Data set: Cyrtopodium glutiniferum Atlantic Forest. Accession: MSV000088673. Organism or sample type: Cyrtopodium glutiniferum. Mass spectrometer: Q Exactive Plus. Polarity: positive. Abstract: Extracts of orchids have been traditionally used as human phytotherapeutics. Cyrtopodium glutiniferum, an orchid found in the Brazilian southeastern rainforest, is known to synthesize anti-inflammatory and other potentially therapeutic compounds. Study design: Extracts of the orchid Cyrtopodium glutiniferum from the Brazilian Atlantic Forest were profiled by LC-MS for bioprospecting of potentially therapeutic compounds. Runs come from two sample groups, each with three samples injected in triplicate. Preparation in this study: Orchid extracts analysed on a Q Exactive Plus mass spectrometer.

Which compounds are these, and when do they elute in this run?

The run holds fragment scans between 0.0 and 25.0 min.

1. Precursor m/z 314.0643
#1 mz 314.0645 intens 1000 C11H17KNO7+ (precursor)
#2 mz 70.0660 intens 116 C4H8N+
#3 mz 116.0713 intens 58 C5H10NO2+ (loss of C6H7KO5)
#4 mz 171.1134 intens 30
#5 mz 267.1354 intens 25
#6 mz 115.0873 intens 25
#7 mz 213.1249 intens 24
#8 mz 154.0868 intens 24 C8H12NO2+ (loss of C3H5KO5)
#9 mz 137.0599 intens 24 C8H9O2+ (loss of C3H8KNO5)
#10 mz 296.1145 intens 23
#11 mz 107.0498 intens 22 C7H7O+
#12 mz 199.1077 intens 21
#13 mz 84.0815 intens 20 C5H10N+
#14 mz 96.0450 intens 18 C5H6NO+
#15 mz 297.1470 intens 17
#16 mz 74.0608 intens 17 C3H8NO+
#17 mz 167.0709 intens 15 C9H11O3+ (loss of C2H6KNO4)
#18 mz 153.1023 intens 14
Annotation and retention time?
Composition C11H17KNO7+; not identified further. This ion alone may not settle the call. Retention time: 2.0 min.

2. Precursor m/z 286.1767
#1 mz 70.0660 intens 1000 C4H8N+
#2 mz 187.1084 intens 464 C8H15N2O3+ (loss of C5H9NO)
#3 mz 112.0763 intens 304 C6H10NO+ (loss of C7H14N2O3)
#4 mz 107.0498 intens 264 C7H7O+ (loss of C6H17N3O3)
#5 mz 140.0711 intens 201 C7H10NO2+ (loss of C6H14N2O2)
#6 mz 286.1776 intens 187 C13H24N3O4+ (precursor)
#7 mz 72.0816 intens 156 C4H10N+
#8 mz 169.1342 intens 149 C9H17N2O+ (loss of C4H7NO3)
#9 mz 197.1292 intens 136 C10H17N2O2+ (loss of C3H7NO2)
#10 mz 112.0513 intens 114 C4H6N3O+ (loss of C9H18O3)
#11 mz 188.1121 intens 66
#12 mz 71.0693 intens 53
#13 mz 162.0765 intens 50 C6H12NO4+ (loss of C7H12N2)
#14 mz 84.0815 intens 48 C5H10N+
Which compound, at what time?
Likely formula C13H23N3O4 ([M+H]+, ion C13H24N3O4+). Retention time: 1.7 min.

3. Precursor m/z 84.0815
#1 mz 84.0816 intens 1000 C5H10N+ (precursor)
#2 mz 56.0504 intens 80 C3H6N+ (loss of C2H4)
#3 mz 57.0344 intens 39
#4 mz 67.0551 intens 26 C5H7+ (loss of NH3)
#5 mz 82.0659 intens 16
#6 mz 55.0188 intens 10
#7 mz 55.0551 intens 7 C4H7+ (loss of CH3N)
#8 mz 71.9527 intens 7
Annotation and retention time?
Composition C5H10N+; not identified further. Retention time: 2.2 min.
Structure candidates for C5H9N [M+H]+, most likely first: Pentanenitrile, CCCCC#N: 0.17 | 2-methyl-3-methylideneazetidine, C=C1CNC1C: 0.04 | something else: 0.79

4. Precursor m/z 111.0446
#1 mz 83.0499 intens 1000 C5H7O+ (loss of CO)
#2 mz 55.0552 intens 479 C4H7+ (loss of C2O2)
#3 mz 111.0448 intens 363 C6H7O2+ (precursor)
#4 mz 65.0395 intens 197 C5H5+ (loss of CH2O2)
#5 mz 69.0343 intens 196 C4H5O+ (loss of C2H2O)
#6 mz 84.0533 intens 90
#7 mz 70.0660 intens 82
#8 mz 82.0422 intens 53
#9 mz 56.0585 intens 46
Annotation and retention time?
Likely formula C6H6O2 ([M+H]+, ion C6H7O2+). Retention time: 2.0 min.
Structure candidates for C6H6O2 [M+H]+, most likely first: 2-Furanacetaldehyde, O=CCc1ccco1: 0.12 | Hydroquinone, Oc1ccc(O)cc1: 0.05 | Resorcinol, Oc1cccc(O)c1: 0.04 | 2-(furan-3-yl)acetaldehyde, O=CCc1ccoc1: 0.03 | something else: 0.76

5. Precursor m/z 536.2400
#1 mz 536.2414 intens 1000 C21H38N5O9S+ (precursor)
#2 mz 166.0539 intens 813 C5H12NO3S+
#3 mz 86.0972 intens 733 C5H12N+
#4 mz 213.0877 intens 356 C9H13N2O4+
#5 mz 74.0245 intens 299 C2H4NO2+
#6 mz 102.0557 intens 247 C4H8NO2+
#7 mz 352.1187 intens 234 C12H22N3O7S+ (loss of C9H16N2O2)
#8 mz 157.1340 intens 208 C8H17N2O+
#9 mz 277.0866 intens 183
#10 mz 185.1288 intens 182 C9H17N2O2+
#11 mz 371.1960 intens 181 C18H29NO7+•
#12 mz 75.0273 intens 159 C3H7S+
#13 mz 84.0452 intens 148 C4H6NO+
#14 mz 56.0504 intens 125 C3H6N+
#15 mz 187.0722 intens 112 C7H11N2O4+
#16 mz 149.0277 intens 91 C5H9O3S+
#17 mz 126.0557 intens 89 C6H8NO2+
#18 mz 195.0777 intens 83 C9H11N2O3+
Identity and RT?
Likely formula C21H37N5O9S ([M+H]+, ion C21H38N5O9S+). Likely class: Polypeptides. Retention time: 2.2 min.

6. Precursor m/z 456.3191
#1 mz 70.0660 intens 1000 C4H8N+
#2 mz 456.3186 intens 936 C22H42N5O5+ (precursor)
#3 mz 244.1664 intens 691 C11H22N3O3+
#4 mz 86.0972 intens 557 C5H12N+
#5 mz 84.0815 intens 312 C5H10N+
#6 mz 147.1134 intens 237 C6H15N2O2+
#7 mz 129.1027 intens 218 C6H13N2O+
#8 mz 72.0817 intens 164 C4H10N+
#9 mz 130.0869 intens 145 C6H12NO2+
#10 mz 185.1654 intens 143 C10H21N2O+
#11 mz 226.1559 intens 100 C11H20N3O2+
#12 mz 71.0693 intens 79
#13 mz 245.1694 intens 75
#14 mz 110.0717 intens 59 C5H8N3+
#15 mz 101.1080 intens 53 C5H13N2+
#16 mz 245.1137 intens 51 C10H17N2O5+
#17 mz 86.0607 intens 48 C4H8NO+
#18 mz 101.0713 intens 48 C4H9N2O+
Identity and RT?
Composition C22H42N5O5+; not identified further. Likely class: Polypeptides. Retention time: 2.4 min.

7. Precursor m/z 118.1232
#1 mz 55.0552 intens 1000 C4H7+ (loss of C2H9NO)
#2 mz 83.0863 intens 978 C6H11+ (loss of H2O + NH3)
#3 mz 118.1233 intens 639 C6H16NO+ (precursor)
#4 mz 72.0816 intens 617 C4H10N+ (loss of C2H6O)
#5 mz 58.0660 intens 303 C3H8N+ (loss of C3H8O)
#6 mz 59.0739 intens 279
#7 mz 84.0896 intens 113
#8 mz 91.0549 intens 111
#9 mz 56.0586 intens 78
#10 mz 73.0849 intens 53
Annotation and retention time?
Likely formula C6H15NO ([M+H]+, ion C6H16NO+). Retention time: 1.8 min.
Structure candidates for C6H15NO [M+H]+, most likely first: 6-Amino-1-hexanol, NCCCCCCO: 0.10 | something else: 0.90

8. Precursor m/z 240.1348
#1 mz 151.0871 intens 1000 C8H11N2O+ (loss of C3H7NO2)
#2 mz 139.0871 intens 885 C7H11N2O+ (loss of C4H7NO2)
#3 mz 240.1349 intens 459 C11H18N3O3+ (precursor)
#4 mz 194.1303 intens 374 C10H16N3O+ (loss of CH2O2)
#5 mz 93.0375 intens 170
#6 mz 56.0505 intens 168 C3H6N+ (loss of C8H12N2O3)
#7 mz 223.1090 intens 137 C11H15N2O3+ (loss of NH3)
#8 mz 152.0909 intens 97
#9 mz 110.0608 intens 96 C6H8NO+ (loss of C5H10N2O2)
#10 mz 195.1142 intens 86 C10H15N2O2+ (loss of CH3NO)
#11 mz 107.0498 intens 81 C7H7O+ (loss of C4H11N3O2)
#12 mz 70.0660 intens 73 C4H8N+ (loss of C7H10N2O3)
#13 mz 87.0449 intens 70 C4H7O2+ (loss of C7H11N3O)
#14 mz 177.1026 intens 70 C10H13N2O+ (loss of CH5NO2)
#15 mz 137.0605 intens 70 C8H9O2+ (loss of C3H9N3O)
#16 mz 181.0977 intens 62 C9H13N2O2+ (loss of C2H5NO)
#17 mz 85.0655 intens 61 C5H9O+ (loss of C6H9N3O2)
#18 mz 136.0758 intens 59 C8H10NO+ (loss of C3H8N2O2)
Annotation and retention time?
Tentative composition C11H18N3O3+. Retention time: 2.0 min.

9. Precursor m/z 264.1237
#1 mz 264.1238 intens 1000 C14H18NO4+ (precursor)
#2 mz 121.0654 intens 471 C8H9O+ (loss of C6H9NO3)
#3 mz 132.0814 intens 311 C9H10N+ (loss of C5H8O4)
#4 mz 120.0814 intens 215 C8H10N+ (loss of C6H8O4)
#5 mz 105.0706 intens 135 C8H9+ (loss of C6H9NO4)
#6 mz 144.0810 intens 125 C10H10N+ (loss of C4H8O4)
#7 mz 91.0549 intens 107 C7H7+ (loss of C7H11NO4)
#8 mz 85.0292 intens 72 C4H5O2+ (loss of C10H13NO2)
#9 mz 134.0969 intens 60 C9H12N+ (loss of C5H6O4)
#10 mz 130.0656 intens 59 C9H8N+ (loss of C5H10O4)
#11 mz 162.0918 intens 55 C10H12NO+ (loss of C4H6O3)
#12 mz 107.0498 intens 53 C7H7O+ (loss of C7H11NO3)
#13 mz 246.1128 intens 46
#14 mz 122.0684 intens 42
#15 mz 247.1078 intens 41
#16 mz 70.0660 intens 39 C4H8N+ (loss of C10H10O4)
#17 mz 97.0293 intens 35 C5H5O2+ (loss of C9H13NO2)
#18 mz 127.0396 intens 34 C6H7O3+ (loss of C8H11NO)
Identity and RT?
Composition C14H18NO4+; not identified further. Retention time: 2.1 min.

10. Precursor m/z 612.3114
#1 mz 110.0719 intens 1000 C5H8N3+
#2 mz 612.3120 intens 887 C25H42N9O9+ (precursor)
#3 mz 195.0883 intens 430
#4 mz 248.1150 intens 186
#5 mz 167.0932 intens 145
#6 mz 86.0972 intens 113 C5H12N+
#7 mz 147.0769 intens 98 C5H11N2O3+
#8 mz 122.0719 intens 86 C6H8N3+
#9 mz 266.1257 intens 76
#10 mz 150.0666 intens 62 C7H8N3O+
#11 mz 335.1467 intens 61 C13H23N2O8+
#12 mz 83.0612 intens 58 C4H7N2+
#13 mz 111.0753 intens 54
#14 mz 130.0503 intens 49 C5H8NO3+
#15 mz 220.1198 intens 43
#16 mz 353.1576 intens 42 C13H25N2O9+
What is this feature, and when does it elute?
Likely formula C25H41N9O9 ([M+H]+, ion C25H42N9O9+). Likely class: Polypeptides. Retention time: 2.2 min.

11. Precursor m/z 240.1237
#1 mz 107.0498 intens 1000 C7H7O+ (loss of C5H11NO3)
#2 mz 134.0818 intens 449 C5H12NO3+ (loss of C7H6O)
#3 mz 84.0816 intens 399 C5H10N+ (loss of C7H8O4)
#4 mz 116.0713 intens 271 C5H10NO2+ (loss of C7H8O2)
#5 mz 98.0609 intens 262 C5H8NO+ (loss of C7H10O3)
#6 mz 195.1132 intens 175
#7 mz 240.1214 intens 155
#8 mz 137.0603 intens 136 C8H9O2+ (loss of C4H9NO2)
#9 mz 108.0531 intens 95
#10 mz 123.0447 intens 70 C7H7O2+ (loss of C5H11NO2)
#11 mz 72.0817 intens 64 C4H10N+ (loss of C8H8O4)
#12 mz 167.0708 intens 60 C9H11O3+ (loss of C3H7NO)
#13 mz 130.0869 intens 56 C6H12NO2+ (loss of C6H6O2)
#14 mz 126.0918 intens 55 C7H12NO+ (loss of C5H6O3)
#15 mz 70.0660 intens 51 C4H8N+ (loss of C8H10O4)
#16 mz 58.0660 intens 50 C3H8N+ (loss of C9H10O4)
#17 mz 223.1079 intens 43
#18 mz 137.0716 intens 41
What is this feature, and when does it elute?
Likely formula C12H17NO4 ([M+H]+, ion C12H18NO4+). Retention time: 1.7 min.

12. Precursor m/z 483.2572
#1 mz 110.0720 intens 1000 C5H8N3+
#2 mz 483.2592 intens 503 C21H35N6O7+ (precursor)
#3 mz 271.1045 intens 331 C10H15N4O5+
#4 mz 86.0972 intens 231 C5H12N+
#5 mz 440.1508 intens 204
#6 mz 107.0499 intens 190 C7H7O+
#7 mz 378.1522 intens 180
#8 mz 72.0816 intens 170 C4H10N+
#9 mz 203.1033 intens 139 C8H15N2O4+
#10 mz 231.0981 intens 98 C9H15N2O5+
#11 mz 127.0325 intens 78
#12 mz 253.0938 intens 77 C10H13N4O4+
#13 mz 322.1289 intens 75
#14 mz 125.0175 intens 70
#15 mz 84.0454 intens 69 C4H6NO+
#16 mz 123.0448 intens 68 C7H7O2+
#17 mz 291.0805 intens 61
#18 mz 156.0774 intens 59 C6H10N3O2+
Annotation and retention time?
Likely formula C21H34N6O7 ([M+H]+, ion C21H35N6O7+). Likely class: Polypeptides. Retention time: 1.7 min.

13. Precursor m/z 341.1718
#1 mz 137.0602 intens 1000 C8H9O2+
#2 mz 163.0607 intens 807 C6H11O5+ (loss of C10H14N2O)
#3 mz 85.0292 intens 729 C4H5O2+
#4 mz 187.1084 intens 486 C8H15N2O3+ (loss of C8H10O3)
#5 mz 205.1191 intens 463 C8H17N2O4+ (loss of C8H8O2)
#6 mz 145.0501 intens 457 C6H9O4+ (loss of C10H16N2O2)
#7 mz 70.0660 intens 365 C4H8N+
#8 mz 341.1725 intens 352 C16H25N2O6+ (precursor)
#9 mz 127.0395 intens 329 C6H7O3+
#10 mz 107.0498 intens 280 C7H7O+
#11 mz 141.1028 intens 273 C7H13N2O+
#12 mz 324.1470 intens 257
#13 mz 170.1295 intens 253
#14 mz 154.0868 intens 253 C8H12NO2+ (loss of C8H13NO4)
#15 mz 121.0653 intens 214 C8H9O+
#16 mz 128.0713 intens 212 C6H10NO2+
#17 mz 153.1028 intens 178 C8H13N2O+ (loss of C8H12O5)
#18 mz 116.0711 intens 163 C5H10NO2+
Identity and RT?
Formula only (level 4): C16H24N2O6, [M+H]+. Retention time: 2.0 min.

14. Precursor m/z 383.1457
#1 mz 107.0498 intens 1000 C7H7O+
#2 mz 84.0452 intens 988 C4H6NO+
#3 mz 259.0932 intens 863 C10H15N2O6+ (loss of C7H8O2)
#4 mz 130.0504 intens 472 C5H8NO3+
#5 mz 277.1038 intens 444 C10H17N2O7+ (loss of C7H6O)
#6 mz 241.0827 intens 319 C10H13N2O5+ (loss of C7H10O3)
#7 mz 148.0610 intens 291 C5H10NO4+
#8 mz 187.0606 intens 243 C8H11O5+ (loss of C9H12N2O3)
#9 mz 205.0714 intens 222 C8H13O6+ (loss of C9H10N2O2)
#10 mz 102.0557 intens 177 C4H8NO2+
#11 mz 109.0291 intens 112 C6H5O2+
#12 mz 97.0290 intens 96 C5H5O2+
#13 mz 260.0951 intens 93
#14 mz 110.0721 intens 83
#15 mz 127.0395 intens 79 C6H7O3+
#16 mz 85.0291 intens 75 C4H5O2+
#17 mz 70.0659 intens 71 C4H8N+
#18 mz 81.0341 intens 69 C5H5O+
Annotation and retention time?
Likely formula C17H22N2O8 ([M+H]+, ion C17H23N2O8+). Likely class: Carboxylic acids and derivatives. Retention time: 2.4 min.

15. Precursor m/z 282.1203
#1 mz 150.0779 intens 1000 C6H8N5+ (loss of C5H8O4)
#2 mz 282.1199 intens 200 C11H16N5O4+ (precursor)
#3 mz 265.1555 intens 157
#4 mz 148.1125 intens 108
#5 mz 107.0498 intens 97 C7H7O+ (loss of C4H9N5O3)
#6 mz 96.0815 intens 75 C6H10N+ (loss of C5H6N4O4)
#7 mz 151.0821 intens 70
#8 mz 70.0660 intens 57 C4H8N+
#9 mz 58.0661 intens 55 C3H8N+
#10 mz 74.0608 intens 51 C3H8NO+
#11 mz 137.0602 intens 51 C8H9O2+ (loss of C3H7N5O2)
#12 mz 159.0769 intens 50 C6H11N2O3+ (loss of C5H5N3O)
#13 mz 112.1126 intens 41 C7H14N+ (loss of C4H2N4O4)
#14 mz 166.0731 intens 40 C6H8N5O+ (loss of C5H8O3)
Which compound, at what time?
Composition C11H16N5O4+; not identified further. Retention time: 2.0 min.

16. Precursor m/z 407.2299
#1 mz 70.0660 intens 1000 C4H8N+
#2 mz 407.2309 intens 734 C20H31N4O5+ (precursor)
#3 mz 213.1239 intens 536 C10H17N2O3+ (loss of C10H14N2O2)
#4 mz 98.0608 intens 415 C5H8NO+
#5 mz 126.0555 intens 320 C6H8NO2+
#6 mz 116.0712 intens 168 C5H10NO2+
#7 mz 310.1764 intens 166
#8 mz 137.0600 intens 101 C8H9O2+
#9 mz 195.1141 intens 100 C10H15N2O2+
#10 mz 182.0794 intens 83
#11 mz 167.1182 intens 81 C9H15N2O+
#12 mz 124.0763 intens 58 C7H10NO+
#13 mz 214.1282 intens 53
#14 mz 84.0815 intens 52 C5H10N+
#15 mz 86.0972 intens 51 C5H12N+
#16 mz 107.0499 intens 47 C7H7O+
#17 mz 71.0695 intens 45
Annotation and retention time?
Likely formula C20H30N4O5 ([M+H]+, ion C20H31N4O5+). Retention time: 2.4 min.
Structure candidates for C20H30N4O5 [M+H]+, most likely first: O=C(O)C1CCCN1C(=O)C1CCCN1C(=O)C1CCCN1C(=O)C1CCCN1 (in silico): 0.22 | O=C(OC(=O)C1CCCN1C(=O)C1CCCN1)C1CCCN1C(=O)C1CCCN1: 0.03 | something else: 0.75

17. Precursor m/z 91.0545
#1 mz 91.0550 intens 1000 C7H7+ (precursor)
#2 mz 65.0395 intens 153 C5H5+ (loss of C2H2)
#3 mz 61.0293 intens 41
#4 mz 74.0606 intens 17
#5 mz 73.0850 intens 12
#6 mz 55.0551 intens 11
Identity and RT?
Composition C7H7+; not identified further. Possibly formed in the source. Retention time: 2.3 min.

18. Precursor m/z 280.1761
#1 mz 262.1655 intens 1000 C12H24NO5+ (loss of H2O)
#2 mz 280.1755 intens 421 C12H26NO6+ (precursor)
#3 mz 244.1551 intens 416 C12H22NO4+ (loss of 2 H2O)
#4 mz 235.1814 intens 299
#5 mz 142.1232 intens 275 C8H16NO+ (loss of C4H10O5)
#6 mz 107.0498 intens 265 C7H7O+ (loss of C5H19NO5)
#7 mz 263.1687 intens 193
#8 mz 262.1295 intens 185
#9 mz 175.1081 intens 170
#10 mz 97.0292 intens 166 C5H5O2+ (loss of C7H21NO4)
#11 mz 151.1235 intens 149
#12 mz 86.0609 intens 148 C4H8NO+ (loss of C8H18O5)
#13 mz 112.0762 intens 147 C6H10NO+ (loss of C6H16O5)
#14 mz 74.0609 intens 140 C3H8NO+
#15 mz 206.1029 intens 137 C8H16NO5+ (loss of C4H10O)
#16 mz 83.0863 intens 134 C6H11+ (loss of C6H15NO6)
#17 mz 118.1232 intens 127 C6H16NO+ (loss of C6H10O5)
#18 mz 84.0816 intens 126 C5H10N+ (loss of C7H16O6)
What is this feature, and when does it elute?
Likely formula C12H25NO6 ([M+H]+, ion C12H26NO6+). Retention time: 1.7 min.

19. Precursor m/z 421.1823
#1 mz 403.1731 intens 1000 C17H27N2O9+ (loss of H2O)
#2 mz 337.1406 intens 456 C16H21N2O6+ (loss of CH8O4)
#3 mz 385.1625 intens 456 C17H25N2O8+ (loss of 2 H2O)
#4 mz 208.0614 intens 386 C10H10NO4+
#5 mz 421.1831 intens 384 C17H29N2O10+ (precursor)
#6 mz 130.0504 intens 317 C5H8NO3+
#7 mz 196.0976 intens 306 C10H14NO3+
#8 mz 150.0917 intens 291 C9H12NO+
#9 mz 97.0292 intens 291 C5H5O2+
#10 mz 242.1027 intens 233 C11H16NO5+ (loss of C6H13NO5)
#11 mz 404.1749 intens 208
#12 mz 74.0245 intens 181 C2H4NO2+
#13 mz 84.0453 intens 169 C4H6NO+
#14 mz 81.0341 intens 162 C5H5O+
#15 mz 194.0817 intens 162 C10H12NO3+
#16 mz 169.0865 intens 141 C9H13O3+
#17 mz 130.0867 intens 139 C6H12NO2+
#18 mz 84.0815 intens 139 C5H10N+
Identity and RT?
Level 4: C17H28N2O10 | [M+H]+. Retention time: 1.9 min.

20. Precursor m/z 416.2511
#1 mz 86.0972 intens 1000 C5H12N+
#2 mz 204.0984 intens 685 C7H14N3O4+
#3 mz 72.0816 intens 469 C4H10N+
#4 mz 416.2520 intens 312 C18H34N5O6+ (precursor)
#5 mz 185.1656 intens 289 C10H21N2O+
#6 mz 187.0721 intens 243 C7H11N2O4+
#7 mz 186.0879 intens 225 C7H12N3O3+
#8 mz 133.0613 intens 221 C4H9N2O3+
#9 mz 70.0660 intens 215 C4H8N+
#10 mz 84.0451 intens 212 C4H6NO+
#11 mz 213.1605 intens 196 C11H21N2O2+
#12 mz 84.0815 intens 137 C5H10N+
#13 mz 129.1026 intens 134 C6H13N2O+
#14 mz 101.0717 intens 120 C4H9N2O+
#15 mz 284.1971 intens 93
#16 mz 399.1757 intens 65
#17 mz 76.0400 intens 63 C2H6NO2+
#18 mz 107.0499 intens 56 C7H7O+
Which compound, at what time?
Likely formula C18H33N5O6 ([M+H]+, ion C18H34N5O6+). Likely class: Polypeptides. Retention time: 2.0 min.

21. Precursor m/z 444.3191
#1 mz 72.0816 intens 1000 C4H10N+
#2 mz 444.3197 intens 981 C21H42N5O5+ (precursor)
#3 mz 171.1497 intens 374 C9H19N2O+
#4 mz 147.1133 intens 325 C6H15N2O2+
#5 mz 129.1029 intens 306 C6H13N2O+
#6 mz 137.0602 intens 258 C8H9O2+
#7 mz 84.0815 intens 251 C5H10N+
#8 mz 130.0868 intens 189 C6H12NO2+
#9 mz 199.1447 intens 185 C10H19N2O2+
#10 mz 246.1818 intens 149 C11H24N3O3+ (loss of C10H18N2O2)
#11 mz 86.0972 intens 134 C5H12N+
#12 mz 70.0660 intens 81 C4H8N+
#13 mz 127.0396 intens 78 C6H7O3+
#14 mz 130.0505 intens 76 C5H8NO3+
#15 mz 81.0342 intens 70 C5H5O+
#16 mz 85.0293 intens 67 C4H5O2+
#17 mz 116.0712 intens 60 C5H10NO2+
#18 mz 427.1744 intens 58
What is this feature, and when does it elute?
Likely formula C21H41N5O5 ([M+H]+, ion C21H42N5O5+). Likely class: Polypeptides. Retention time: 2.2 min.
Structure candidates for C21H41N5O5 [M+H]+, most likely first: CC(C)C(N)C(=O)NC(C(=O)NC(C(=O)NC(CCCCN)C(=O)O)C(C)C)C(C)C (in silico): 0.10 | something else: 0.90

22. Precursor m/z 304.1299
#1 mz 107.0498 intens 1000 C7H7O+ (loss of C8H11N3O3)
#2 mz 110.0719 intens 546 C5H8N3+ (loss of C10H10O4)
#3 mz 198.0880 intens 538 C8H12N3O3+ (loss of C7H6O)
#4 mz 304.1304 intens 365 C15H18N3O4+ (precursor)
#5 mz 158.0605 intens 277 C10H8NO+ (loss of C5H10N2O3)
#6 mz 152.0823 intens 233 C7H10N3O+ (loss of C8H8O3)
#7 mz 156.0773 intens 193 C6H10N3O2+ (loss of C9H8O2)
#8 mz 173.0717 intens 97 C10H9N2O+ (loss of C5H9NO3)
#9 mz 108.0532 intens 69
#10 mz 180.0774 intens 66 C8H10N3O2+ (loss of C7H8O2)
#11 mz 130.0656 intens 52 C9H8N+ (loss of C6H10N2O4)
#12 mz 259.0717 intens 47
#13 mz 199.0917 intens 41
Annotation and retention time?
Likely formula C15H17N3O4 ([M+H]+, ion C15H18N3O4+). Likely class: Carboxylic acids and derivatives. Retention time: 2.1 min.

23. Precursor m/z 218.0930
#1 mz 174.1033 intens 1000 C10H12N3+ (loss of CO2)
#2 mz 95.0612 intens 545 C5H7N2+ (loss of C6H5NO2)
#3 mz 218.0942 intens 521 C11H12N3O2+ (precursor)
#4 mz 96.0451 intens 298 C5H6NO+ (loss of C6H6N2O)
#5 mz 80.0503 intens 239 C5H6N+ (loss of C6H6N2O2)
#6 mz 123.0446 intens 221 C7H7O2+ (loss of C4H5N3)
#7 mz 86.0608 intens 203 C4H8NO+ (loss of C7H4N2O)
#8 mz 175.1067 intens 179
#9 mz 81.0456 intens 146 C4H5N2+ (loss of C7H7NO2)
#10 mz 137.0715 intens 145 C7H9N2O+ (loss of C4H3NO)
#11 mz 173.0715 intens 93 C10H9N2O+ (loss of CH3NO)
#12 mz 107.0496 intens 90 C7H7O+ (loss of C4H5N3O)
#13 mz 201.0660 intens 79 C11H9N2O2+ (loss of NH3)
#14 mz 147.0922 intens 75 C9H11N2+ (loss of C2HNO2)
#15 mz 107.0608 intens 68 C6H7N2+ (loss of C5H5NO2)
#16 mz 203.1446 intens 65
#17 mz 74.0609 intens 65 C3H8NO+ (loss of C8H4N2O)
#18 mz 200.1296 intens 61
Identity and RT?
Likely formula C11H11N3O2 ([M+H]+, ion C11H12N3O2+). Retention time: 1.7 min.

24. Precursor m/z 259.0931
#1 mz 206.0455 intens 1000 C10H8NO4+ (loss of 2 H2O + NH3)
#2 mz 242.0666 intens 668 C10H12NO6+ (loss of NH3)
#3 mz 74.0245 intens 646 C2H4NO2+ (loss of C8H11NO4)
#4 mz 178.0505 intens 624 C9H8NO3+ (loss of CH7NO3)
#5 mz 84.0452 intens 535 C4H6NO+ (loss of C6H9NO5)
#6 mz 224.0562 intens 428 C10H10NO5+ (loss of H2O + NH3)
#7 mz 130.0869 intens 364 C6H12NO2+ (loss of C4H3NO4)
#8 mz 130.0504 intens 326 C5H8NO3+ (loss of C5H7NO3)
#9 mz 137.0603 intens 322 C8H9O2+ (loss of C2H6N2O4)
#10 mz 164.0347 intens 190 C8H6NO3+ (loss of C2H9NO3)
#11 mz 196.0979 intens 181
#12 mz 84.0816 intens 140 C5H10N+ (loss of C5H5NO6)
#13 mz 150.0556 intens 137 C8H8NO2+ (loss of C2H7NO4)
#14 mz 207.0496 intens 137
#15 mz 243.0699 intens 136
#16 mz 107.0500 intens 135 C7H7O+ (loss of C3H8N2O5)
#17 mz 259.0906 intens 126
#18 mz 134.0609 intens 122 C8H8NO+ (loss of C2H7NO5)
Identity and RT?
Composition C10H15N2O6+; not identified further. Retention time: 2.0 min.

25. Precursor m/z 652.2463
#1 mz 310.1293 intens 1000 C15H20NO6+
#2 mz 85.0292 intens 491 C4H5O2+
#3 mz 292.1192 intens 370 C15H18NO5+
#4 mz 634.2381 intens 310 C27H40NO16+ (loss of H2O)
#5 mz 120.0815 intens 299 C8H10N+
#6 mz 264.1234 intens 251
#7 mz 132.0815 intens 204 C9H10N+
#8 mz 166.0867 intens 190 C9H12NO2+
#9 mz 127.0393 intens 167 C6H7O3+
#10 mz 311.1309 intens 156
#11 mz 635.2374 intens 143
#12 mz 97.0292 intens 75 C5H5O2+
#13 mz 69.0344 intens 70 C4H5O+
#14 mz 163.0603 intens 67 C6H11O5+
#15 mz 178.0879 intens 63 C10H12NO2+
#16 mz 246.1142 intens 63 C14H16NO3+
#17 mz 244.0984 intens 62 C14H14NO3+
#18 mz 537.3391 intens 52
Identity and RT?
Likely formula C27H41NO17 ([M+H]+, ion C27H42NO17+). Retention time: 1.9 min.

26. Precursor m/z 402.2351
#1 mz 72.0816 intens 1000 C4H10N+
#2 mz 86.0972 intens 911 C5H12N+
#3 mz 171.1135 intens 287 C8H15N2O2+
#4 mz 133.0612 intens 279 C4H9N2O3+
#5 mz 147.0768 intens 261 C5H11N2O3+
#6 mz 143.1184 intens 251 C7H15N2O+
#7 mz 232.1300 intens 251 C9H18N3O4+ (loss of C8H14N2O2)
#8 mz 70.0660 intens 227 C4H8N+
#9 mz 84.0817 intens 224 C5H10N+
#10 mz 129.1026 intens 209 C6H13N2O+
#11 mz 402.2351 intens 188 C17H32N5O6+ (precursor)
#12 mz 85.0291 intens 180 C4H5O2+
#13 mz 219.0981 intens 180 C8H15N2O5+ (loss of C9H17N3O)
#14 mz 137.0603 intens 166 C8H9O2+
#15 mz 148.0607 intens 157 C5H10NO4+
#16 mz 130.0504 intens 157 C5H8NO3+
#17 mz 270.1828 intens 146 C13H24N3O3+ (loss of C4H8N2O3)
#18 mz 187.0601 intens 144 C6H9N3O4+•
Annotation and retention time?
Likely formula C17H31N5O6 ([M+H]+, ion C17H32N5O6+). Retention time: 2.3 min.

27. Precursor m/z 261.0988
#1 mz 261.0996 intens 1000 C12H13N4O3+ (precursor)
#2 mz 158.0606 intens 219 C10H8NO+ (loss of C2H5N3O2)
#3 mz 156.0773 intens 218 C6H10N3O2+ (loss of C6H3NO)
#4 mz 244.0729 intens 197 C12H10N3O3+ (loss of NH3)
#5 mz 107.0499 intens 177 C7H7O+ (loss of C5H6N4O2)
#6 mz 110.0720 intens 174 C5H8N3+ (loss of C7H5NO3)
#7 mz 144.1025 intens 169
#8 mz 200.0828 intens 155 C11H10N3O+ (loss of CH3NO2)
#9 mz 144.0660 intens 127 C6H10NO3+ (loss of C6H3N3)
#10 mz 86.0972 intens 108
#11 mz 98.0608 intens 102 C5H8NO+ (loss of C7H5N3O2)
#12 mz 116.0713 intens 102
#13 mz 244.1113 intens 95
#14 mz 70.0660 intens 67 C4H8N+ (loss of C8H5N3O3)
#15 mz 244.1550 intens 59
#16 mz 72.0816 intens 59
#17 mz 130.0656 intens 56 C9H8N+ (loss of C3H5N3O3)
#18 mz 84.0815 intens 49
Identity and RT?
Likely formula C12H12N4O3 ([M+H]+, ion C12H13N4O3+). Retention time: 1.9 min.

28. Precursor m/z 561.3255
#1 mz 561.3273 intens 1000 C24H45N6O9+ (precursor)
#2 mz 159.1133 intens 721 C7H15N2O2+
#3 mz 72.0816 intens 374 C4H10N+
#4 mz 84.0815 intens 310 C5H10N+
#5 mz 187.1079 intens 295 C8H15N2O3+
#6 mz 147.1133 intens 268 C6H15N2O2+
#7 mz 129.1028 intens 230 C6H13N2O+
#8 mz 130.0867 intens 172 C6H12NO2+
#9 mz 102.0554 intens 139 C4H8NO2+
#10 mz 86.0970 intens 136 C5H12N+
#11 mz 107.0495 intens 117 C7H7O+
#12 mz 84.0451 intens 69 C4H6NO+
#13 mz 120.0811 intens 51 C8H10N+
#14 mz 183.1133 intens 48 C9H15N2O2+
#15 mz 316.1492 intens 45
#16 mz 60.0452 intens 45 C2H6NO+
#17 mz 201.1239 intens 42 C9H17N2O3+
#18 mz 70.0660 intens 41 C4H8N+
What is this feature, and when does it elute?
Likely formula C24H44N6O9 ([M+H]+, ion C24H45N6O9+). Likely class: Carboxylic acids and derivatives. Retention time: 2.3 min.
Structure candidates for C24H44N6O9 [M+H]+, most likely first: CC(C)C(NC(=O)C(N)CO)C(=O)NC(CCC(=O)O)C(=O)NC(C(=O)NC(CCCCN)C(=O)O)C(C)C (in silico): 0.11 | something else: 0.89

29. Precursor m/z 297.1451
#1 mz 297.1455 intens 1000 C14H21N2O5+ (precursor)
#2 mz 163.0871 intens 441 C9H11N2O+ (loss of C5H10O4)
#3 mz 145.0765 intens 119 C9H9N2+ (loss of C5H12O5)
#4 mz 166.0729 intens 81 C5H12NO5+ (loss of C9H9N)
#5 mz 164.0906 intens 52
#6 mz 133.0770 intens 32 C8H9N2+ (loss of C6H12O5)
#7 mz 69.0343 intens 23 C4H5O+
Which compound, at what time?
Likely formula C14H20N2O5 ([M+H]+, ion C14H21N2O5+). Likely class: Benzimidazoles. Retention time: 1.7 min.
Structure candidates for C14H20N2O5 [M+H]+, most likely first: OCCc1nc2ccccc2n1CC(O)C(O)C(O)CO (in silico): 0.17 | something else: 0.83
